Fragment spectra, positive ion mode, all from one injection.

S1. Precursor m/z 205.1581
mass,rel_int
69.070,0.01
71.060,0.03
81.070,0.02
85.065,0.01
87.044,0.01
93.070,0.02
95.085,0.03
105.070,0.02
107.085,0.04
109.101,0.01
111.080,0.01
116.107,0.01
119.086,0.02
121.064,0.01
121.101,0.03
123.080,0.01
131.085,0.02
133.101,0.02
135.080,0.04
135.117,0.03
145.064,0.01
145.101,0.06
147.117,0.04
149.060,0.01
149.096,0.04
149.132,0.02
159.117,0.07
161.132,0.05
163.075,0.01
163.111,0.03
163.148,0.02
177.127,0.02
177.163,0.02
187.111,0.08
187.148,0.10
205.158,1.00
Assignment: Ion formula C14H21O+; adduct and structure open. Observed at 1065 s.
Peaks: 69.070: C5H9+ (loss of C9H12O); 81.070: C6H9+ (loss of C8H12O); 85.065: C5H9O+ (loss of C9H12); 93.070: C7H9+ (loss of C7H12O); 95.085: C7H11+ (loss of C7H10O); 105.070: C8H9+ (loss of C6H12O); 107.085: C8H11+ (loss of C6H10O); 109.101: C8H13+ (loss of C6H8O); 111.080: C7H11O+ (loss of C7H10); 119.086: C9H11+ (loss of C5H10O); 121.064: C8H9O+ (loss of C6H12); 121.101: C9H13+ (loss of C5H8O); 123.080: C8H11O+ (loss of C6H10); 131.085: C10H11+ (loss of C4H10O); 133.101: C10H13+ (loss of C4H8O); 135.080: C9H11O+ (loss of C5H10); 135.117: C10H15+ (loss of C4H6O); 145.101: C11H13+ (loss of C3H8O); 147.117: C11H15+ (loss of C3H6O); 149.096: C10H13O+ (loss of C4H8); 149.132: C11H17+ (loss of C3H4O); 159.117: C12H15+ (loss of C2H6O); 161.132: C12H17+ (loss of C2H4O); 163.111: C11H15O+ (loss of C3H6); 163.148: C12H19+ (loss of C2H2O); 177.127: C12H17O+ (loss of C2H4); 177.163: C13H21+ (loss of CO); 187.148: C14H19+ (loss of H2O); 205.158: precursor

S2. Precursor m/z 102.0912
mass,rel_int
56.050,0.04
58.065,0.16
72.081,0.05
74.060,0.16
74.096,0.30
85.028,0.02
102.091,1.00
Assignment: Ion formula C5H12NO+; adduct and structure open. Observed at 1062 s.
Peaks: 56.050: C3H6N+ (loss of C2H6O); 58.065: C3H8N+ (loss of C2H4O); 72.081: C4H10N+ (loss of CH2O); 74.060: C3H8NO+ (loss of C2H4); 74.096: C4H12N+ (loss of CO); 102.091: precursor

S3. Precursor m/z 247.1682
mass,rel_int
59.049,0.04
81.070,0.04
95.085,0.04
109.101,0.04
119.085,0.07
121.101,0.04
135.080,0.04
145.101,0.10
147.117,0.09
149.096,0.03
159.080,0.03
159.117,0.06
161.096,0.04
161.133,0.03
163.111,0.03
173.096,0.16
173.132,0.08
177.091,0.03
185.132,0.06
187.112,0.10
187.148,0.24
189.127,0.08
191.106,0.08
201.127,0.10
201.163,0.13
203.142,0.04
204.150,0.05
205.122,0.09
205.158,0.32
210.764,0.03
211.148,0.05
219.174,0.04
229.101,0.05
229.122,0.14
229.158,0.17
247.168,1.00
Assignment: Ion formula C16H23O2+; adduct and structure open. Observed at 1064 s.
Peaks: 59.049: C3H7O+ (loss of C13H16O); 81.070: C6H9+ (loss of C10H14O2); 95.085: C7H11+ (loss of C9H12O2); 109.101: C8H13+ (loss of C8H10O2); 119.085: C9H11+ (loss of C7H12O2); 121.101: C9H13+ (loss of C7H10O2); 135.080: C9H11O+ (loss of C7H12O); 145.101: C11H13+ (loss of C5H10O2); 147.117: C11H15+ (loss of C5H8O2); 149.096: C10H13O+ (loss of C6H10O); 159.080: C11H11O+ (loss of C5H12O); 159.117: C12H15+ (loss of C4H8O2); 161.096: C11H13O+ (loss of C5H10O); 161.133: C12H17+ (loss of C4H6O2); 163.111: C11H15O+ (loss of C5H8O); 173.096: C12H13O+ (loss of C4H10O); 173.132: C13H17+ (loss of C3H6O2); 177.091: C11H13O2+ (loss of C5H10); 185.132: C14H17+ (loss of C2H6O2); 187.112: C13H15O+ (loss of C3H8O); 187.148: C14H19+ (loss of C2H4O2); 189.127: C13H17O+ (loss of C3H6O); 191.106: C12H15O2+ (loss of C4H8); 201.127: C14H17O+ (loss of C2H6O); 201.163: C15H21+ (loss of CH2O2); 203.142: C14H19O+ (loss of C2H4O); 204.150: C14H20O+•; 205.122: C13H17O2+ (loss of C3H6); 205.158: C14H21O+ (loss of C2H2O); 211.148: C16H19+ (loss of 2 H2O); 219.174: C15H23O+ (loss of CO); 229.158: C16H21O+ (loss of H2O); 247.168: precursor

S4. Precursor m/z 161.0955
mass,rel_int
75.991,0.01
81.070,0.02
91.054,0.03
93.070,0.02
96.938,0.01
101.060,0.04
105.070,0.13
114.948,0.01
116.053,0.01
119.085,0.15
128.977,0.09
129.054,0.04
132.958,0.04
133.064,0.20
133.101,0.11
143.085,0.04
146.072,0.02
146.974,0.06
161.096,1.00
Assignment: Ion formula C11H13O+; adduct and structure open. Observed at 1066 s.
Peaks: 81.070: C6H9+ (loss of C5H4O); 91.054: C7H7+ (loss of C4H6O); 93.070: C7H9+ (loss of C4H4O); 105.070: C8H9+ (loss of C3H4O); 119.085: C9H11+ (loss of C2H2O); 133.064: C9H9O+ (loss of C2H4); 133.101: C10H13+ (loss of CO); 143.085: C11H11+ (loss of H2O); 161.096: precursor

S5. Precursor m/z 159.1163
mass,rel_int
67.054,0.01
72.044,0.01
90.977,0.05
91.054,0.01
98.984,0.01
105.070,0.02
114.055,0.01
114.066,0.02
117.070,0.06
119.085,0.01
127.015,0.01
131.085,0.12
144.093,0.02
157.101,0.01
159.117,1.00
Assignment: Ion formula C12H15+; adduct and structure open. Observed at 1068 s.
Peaks: 67.054: C5H7+ (loss of C7H8); 91.054: C7H7+ (loss of C5H8); 105.070: C8H9+ (loss of C4H6); 117.070: C9H9+ (loss of C3H6); 119.085: C9H11+ (loss of C3H4); 131.085: C10H11+ (loss of C2H4); 144.093: C11H12+•; 159.117: precursor

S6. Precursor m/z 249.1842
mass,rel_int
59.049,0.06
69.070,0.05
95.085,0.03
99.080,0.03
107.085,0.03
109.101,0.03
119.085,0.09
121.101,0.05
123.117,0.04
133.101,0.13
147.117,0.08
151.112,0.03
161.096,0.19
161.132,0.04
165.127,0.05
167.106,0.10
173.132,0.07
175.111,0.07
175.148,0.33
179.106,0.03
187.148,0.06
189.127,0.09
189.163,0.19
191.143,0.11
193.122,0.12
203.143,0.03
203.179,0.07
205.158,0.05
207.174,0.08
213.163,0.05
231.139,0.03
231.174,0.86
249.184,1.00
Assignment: Likely formula C16H24O2 ([M+H]+, ion C16H25O2+). Observed at 1065 s.
Peaks: 59.049: C3H7O+ (loss of C13H18O); 69.070: C5H9+ (loss of C11H16O2); 95.085: C7H11+ (loss of C9H14O2); 119.085: C9H11+ (loss of C7H14O2); 121.101: C9H13+ (loss of C7H12O2); 123.117: C9H15+ (loss of C7H10O2); 133.101: C10H13+ (loss of C6H12O2); 147.117: C11H15+ (loss of C5H10O2); 161.096: C11H13O+ (loss of C5H12O); 161.132: C12H17+ (loss of C4H8O2); 165.127: C11H17O+ (loss of C5H8O); 167.106: C10H15O2+ (loss of C6H10); 173.132: C13H17+ (loss of C3H8O2); 175.111: C12H15O+ (loss of C4H10O); 175.148: C13H19+ (loss of C3H6O2); 187.148: C14H19+ (loss of C2H6O2); 189.127: C13H17O+ (loss of C3H8O); 189.163: C14H21+ (loss of C2H4O2); 191.143: C13H19O+ (loss of C3H6O); 193.122: C12H17O2+ (loss of C4H8); 203.179: C15H23+ (loss of CH2O2); 205.158: C14H21O+ (loss of C2H4O); 207.174: C14H23O+ (loss of C2H2O); 213.163: C16H21+ (loss of 2 H2O); 231.174: C16H23O+ (loss of H2O); 249.184: precursor

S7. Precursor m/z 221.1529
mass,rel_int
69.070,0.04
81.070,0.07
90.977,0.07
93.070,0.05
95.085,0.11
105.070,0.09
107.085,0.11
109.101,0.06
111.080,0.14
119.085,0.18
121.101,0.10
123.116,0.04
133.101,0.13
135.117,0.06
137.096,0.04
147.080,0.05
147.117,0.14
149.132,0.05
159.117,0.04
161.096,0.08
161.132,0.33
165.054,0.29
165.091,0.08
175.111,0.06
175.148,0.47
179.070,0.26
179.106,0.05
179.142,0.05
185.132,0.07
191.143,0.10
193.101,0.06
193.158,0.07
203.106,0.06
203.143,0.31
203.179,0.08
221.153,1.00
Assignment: Ion formula C14H21O2+; adduct and structure open. Observed at 1063 s.
Peaks: 69.070: C5H9+ (loss of C9H12O2); 81.070: C6H9+ (loss of C8H12O2); 93.070: C7H9+ (loss of C7H12O2); 95.085: C7H11+ (loss of C7H10O2); 105.070: C8H9+ (loss of C6H12O2); 107.085: C8H11+ (loss of C6H10O2); 109.101: C8H13+ (loss of C6H8O2); 111.080: C7H11O+ (loss of C7H10O); 119.085: C9H11+ (loss of C5H10O2); 121.101: C9H13+ (loss of C5H8O2); 123.116: C9H15+ (loss of C5H6O2); 133.101: C10H13+ (loss of C4H8O2); 135.117: C10H15+ (loss of C4H6O2); 137.096: C9H13O+ (loss of C5H8O); 147.080: C10H11O+ (loss of C4H10O); 147.117: C11H15+ (loss of C3H6O2); 149.132: C11H17+ (loss of C3H4O2); 159.117: C12H15+ (loss of C2H6O2); 161.096: C11H13O+ (loss of C3H8O); 161.132: C12H17+ (loss of C2H4O2); 165.091: C10H13O2+ (loss of C4H8); 175.111: C12H15O+ (loss of C2H6O); 175.148: C13H19+ (loss of CH2O2); 179.106: C11H15O2+ (loss of C3H6); 179.142: C12H19O+ (loss of C2H2O); 185.132: C14H17+ (loss of 2 H2O); 191.143: C13H19O+ (loss of CH2O); 193.158: C13H21O+ (loss of CO); 203.143: C14H19O+ (loss of H2O); 221.153: precursor

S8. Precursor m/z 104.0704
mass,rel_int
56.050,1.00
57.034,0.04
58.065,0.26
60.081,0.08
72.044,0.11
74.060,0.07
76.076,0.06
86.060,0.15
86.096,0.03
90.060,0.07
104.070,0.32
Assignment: Ion formula C4H10NO2+; adduct and structure open. Observed at 1061 s.
Peaks: 56.050: C3H6N+ (loss of CH4O2); 58.065: C3H8N+ (loss of CH2O2); 60.081: C3H10N+ (loss of CO2); 72.044: C3H6NO+ (loss of CH4O); 74.060: C3H8NO+ (loss of CH2O); 76.076: C3H10NO+ (loss of CO); 86.060: C4H8NO+ (loss of H2O); 104.070: precursor

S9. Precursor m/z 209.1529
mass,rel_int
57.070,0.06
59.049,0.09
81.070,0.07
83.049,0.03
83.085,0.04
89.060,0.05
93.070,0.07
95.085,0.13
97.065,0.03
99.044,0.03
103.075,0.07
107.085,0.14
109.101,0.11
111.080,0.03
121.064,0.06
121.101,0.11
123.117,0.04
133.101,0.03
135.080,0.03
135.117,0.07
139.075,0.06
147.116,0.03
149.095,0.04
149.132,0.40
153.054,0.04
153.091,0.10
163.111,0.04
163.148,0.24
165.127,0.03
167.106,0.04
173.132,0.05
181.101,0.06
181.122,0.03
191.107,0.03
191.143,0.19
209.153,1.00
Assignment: Ion formula C13H21O2+; adduct and structure open. Observed at 1067 s.
Peaks: 57.070: C4H9+ (loss of C9H12O2); 59.049: C3H7O+ (loss of C10H14O); 81.070: C6H9+ (loss of C7H12O2); 83.049: C5H7O+ (loss of C8H14O); 83.085: C6H11+ (loss of C7H10O2); 93.070: C7H9+ (loss of C6H12O2); 95.085: C7H11+ (loss of C6H10O2); 97.065: C6H9O+ (loss of C7H12O); 99.044: C5H7O2+ (loss of C8H14); 103.075: C5H11O2+ (loss of C8H10); 107.085: C8H11+ (loss of C5H10O2); 109.101: C8H13+ (loss of C5H8O2); 111.080: C7H11O+ (loss of C6H10O); 121.064: C8H9O+ (loss of C5H12O); 121.101: C9H13+ (loss of C4H8O2); 123.117: C9H15+ (loss of C4H6O2); 133.101: C10H13+ (loss of C3H8O2); 135.080: C9H11O+ (loss of C4H10O); 135.117: C10H15+ (loss of C3H6O2); 139.075: C8H11O2+ (loss of C5H10); 147.116: C11H15+ (loss of C2H6O2); 149.095: C10H13O+ (loss of C3H8O); 149.132: C11H17+ (loss of C2H4O2); 153.091: C9H13O2+ (loss of C4H8); 163.111: C11H15O+ (loss of C2H6O); 163.148: C12H19+ (loss of CH2O2); 165.127: C11H17O+ (loss of C2H4O); 167.106: C10H15O2+ (loss of C3H6); 173.132: C13H17+ (loss of 2 H2O); 181.122: C11H17O2+ (loss of C2H4); 191.143: C13H19O+ (loss of H2O); 209.153: precursor

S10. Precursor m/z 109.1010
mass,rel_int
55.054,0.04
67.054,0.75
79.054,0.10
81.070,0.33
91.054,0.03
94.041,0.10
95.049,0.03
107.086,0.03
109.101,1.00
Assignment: Ion formula C8H13+; adduct and structure open. Observed at 1066 s.
Peaks: 55.054: C4H7+ (loss of C4H6); 67.054: C5H7+ (loss of C3H6); 79.054: C6H7+ (loss of C2H6); 81.070: C6H9+ (loss of C2H4); 109.101: precursor

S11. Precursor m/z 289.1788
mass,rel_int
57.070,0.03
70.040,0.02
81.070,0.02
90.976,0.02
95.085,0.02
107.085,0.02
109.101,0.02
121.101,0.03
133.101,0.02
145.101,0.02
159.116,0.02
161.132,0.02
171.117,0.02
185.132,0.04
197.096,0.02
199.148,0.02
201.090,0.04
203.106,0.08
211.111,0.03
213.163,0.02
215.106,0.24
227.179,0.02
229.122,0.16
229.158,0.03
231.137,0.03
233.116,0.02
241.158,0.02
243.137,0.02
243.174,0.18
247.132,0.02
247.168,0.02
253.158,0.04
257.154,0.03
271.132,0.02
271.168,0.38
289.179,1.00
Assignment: Ion formula C18H25O3+; adduct and structure open. Observed at 1065 s.
Peaks: 57.070: C4H9+; 81.070: C6H9+; 95.085: C7H11+ (loss of C11H14O3); 107.085: C8H11+ (loss of C10H14O3); 109.101: C8H13+ (loss of C10H12O3); 121.101: C9H13+ (loss of C9H12O3); 133.101: C10H13+ (loss of C8H12O3); 145.101: C11H13+ (loss of C7H12O3); 159.116: C12H15+ (loss of C6H10O3); 161.132: C12H17+ (loss of C6H8O3); 171.117: C13H15+ (loss of C5H10O3); 185.132: C14H17+ (loss of C4H8O3); 199.148: C15H19+ (loss of C3H6O3); 201.090: C13H13O2+ (loss of C5H12O); 203.106: C13H15O2+ (loss of C5H10O); 211.111: C15H15O+ (loss of C3H10O2); 213.163: C16H21+ (loss of C2H4O3); 215.106: C14H15O2+ (loss of C4H10O); 227.179: C17H23+ (loss of CH2O3); 229.122: C15H17O2+ (loss of C3H8O); 229.158: C16H21O+ (loss of C2H4O2); 231.137: C15H19O2+ (loss of C3H6O); 233.116: C14H17O3+ (loss of C4H8); 241.158: C17H21O+ (loss of CH4O2); 243.137: C16H19O2+ (loss of C2H6O); 243.174: C17H23O+ (loss of CH2O2); 247.132: C15H19O3+ (loss of C3H6); 247.168: C16H23O2+ (loss of C2H2O); 253.158: C18H21O+ (loss of 2 H2O); 257.154: C17H21O2+ (loss of CH4O); 271.168: C18H23O2+ (loss of H2O); 289.179: precursor

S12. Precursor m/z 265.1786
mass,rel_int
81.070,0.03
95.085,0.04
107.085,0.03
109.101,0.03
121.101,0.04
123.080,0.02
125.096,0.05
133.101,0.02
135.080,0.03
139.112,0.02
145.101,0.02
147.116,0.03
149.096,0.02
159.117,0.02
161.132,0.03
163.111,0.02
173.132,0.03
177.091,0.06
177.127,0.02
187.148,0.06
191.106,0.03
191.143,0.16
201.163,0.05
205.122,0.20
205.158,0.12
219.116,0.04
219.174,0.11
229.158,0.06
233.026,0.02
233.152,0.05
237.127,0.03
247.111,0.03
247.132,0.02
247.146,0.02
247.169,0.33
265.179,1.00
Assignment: Ion formula C16H25O3+; adduct and structure open. Observed at 1068 s.
Peaks: 81.070: C6H9+ (loss of C10H16O3); 95.085: C7H11+ (loss of C9H14O3); 107.085: C8H11+ (loss of C8H14O3); 109.101: C8H13+ (loss of C8H12O3); 121.101: C9H13+ (loss of C7H12O3); 123.080: C8H11O+ (loss of C8H14O2); 125.096: C8H13O+ (loss of C8H12O2); 133.101: C10H13+ (loss of C6H12O3); 135.080: C9H11O+ (loss of C7H14O2); 139.112: C9H15O+ (loss of C7H10O2); 145.101: C11H13+ (loss of C5H12O3); 147.116: C11H15+ (loss of C5H10O3); 149.096: C10H13O+ (loss of C6H12O2); 159.117: C12H15+ (loss of C4H10O3); 161.132: C12H17+ (loss of C4H8O3); 163.111: C11H15O+ (loss of C5H10O2); 173.132: C13H17+ (loss of C3H8O3); 177.091: C11H13O2+ (loss of C5H12O); 177.127: C12H17O+ (loss of C4H8O2); 187.148: C14H19+ (loss of C2H6O3); 191.106: C12H15O2+ (loss of C4H10O); 191.143: C13H19O+ (loss of C3H6O2); 201.163: C15H21+ (loss of CH2O2 + H2O); 205.122: C13H17O2+ (loss of C3H8O); 205.158: C14H21O+ (loss of C2H4O2); 219.174: C15H23O+ (loss of CH2O2); 229.158: C16H21O+ (loss of 2 H2O); 233.152: C15H21O2+ (loss of CH4O); 247.169: C16H23O2+ (loss of H2O); 265.179: precursor

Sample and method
Mass spectrometer: Q Exactive HF
This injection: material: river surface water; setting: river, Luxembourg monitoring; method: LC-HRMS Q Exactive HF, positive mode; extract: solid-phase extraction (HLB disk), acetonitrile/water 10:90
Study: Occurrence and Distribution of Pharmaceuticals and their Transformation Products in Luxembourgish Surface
